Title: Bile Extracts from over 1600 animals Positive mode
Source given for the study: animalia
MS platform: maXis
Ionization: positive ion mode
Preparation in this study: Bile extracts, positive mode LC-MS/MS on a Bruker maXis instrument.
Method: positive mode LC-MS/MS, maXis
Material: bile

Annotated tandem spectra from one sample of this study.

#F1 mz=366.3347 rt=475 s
366.3354 | 100 precursor
348.3272 | 14 C23H42NO+ (H2O lost)
349.3140 | 8 C23H41O2+ (NH3 lost)
320.3314 | 4 C22H42N+ (CH2O2 lost)
123.1179 | 3 C9H15+
109.0994 | 3
305.2862 | 3 C21H37O+ (C2H7NO lost)
125.0669 | 2
143.0879 | 2 C11H11+
350.3173 | 2
142.0920 | 2
140.1087 | 2 C8H14NO+
133.1053 | 2
95.0735 | 2
319.2929 | 2
98.0663 | 2
167.1070 | 2 C10H15O2+
168.1458 | 2
331.2981 | 2 C23H39O+ (H2O + NH3 lost)
135.1180 | 2 C10H15+
154.1003 | 2
124.0818 | 2
184.8903 | 2
96.0914 | 2
108.9987 | 1
110.0505 | 1
349.2302 | 1
154.1243 | 1 C9H16NO+
209.1931 | 1 C14H25O+
185.0736 | 1
191.1509 | 1
321.3117 | 1
-> Tentative composition C23H44NO2+. Confidence 0.81.

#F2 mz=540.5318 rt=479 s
256.2618 | 100 C16H34NO+
311.2930 | 68 C20H39O2+
540.5328 | 58 precursor
283.2634 | 29 C18H35O2+
284.2921 | 19
257.2699 | 17
274.2746 | 16 C16H36NO2+
312.2976 | 13
285.2998 | 10
257.2451 | 7
135.0055 | 4
106.0911 | 4
311.2206 | 4
200.9539 | 3
181.0739 | 3
218.9467 | 2
302.2920 | 2
285.2552 | 2
-> The ion is C34H70NO3+. Confidence 0.99.

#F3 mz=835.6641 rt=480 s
652.5947 | 100
776.5915 | 78 C44H84NNaO6P+ (C3H9N lost)
653.6052 | 40
146.9837 | 34
835.6639 | 34 precursor
777.5967 | 31
184.0742 | 20
654.6019 | 11
778.6037 | 8 C44H86NNaO6P+ (C3H7N lost)
778.5572 | 6
185.0788 | 5
777.4248 | 5
329.2424 | 5
779.5557 | 3
630.6242 | 3
655.6124 | 3
612.6184 | 3
653.4562 | 2
703.4766 | 2
650.5146 | 2
833.5444 | 2
-> Lipid SM 42:2;O2 (C47H93N2O6P, [M+Na]+); chains and positions are not fixed. Confidence 0.98.

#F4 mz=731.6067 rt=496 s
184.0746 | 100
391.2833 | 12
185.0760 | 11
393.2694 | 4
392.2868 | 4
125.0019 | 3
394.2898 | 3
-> Level 3: SM 36:1;O2 | C41H83N2O6P | [M+H]+.
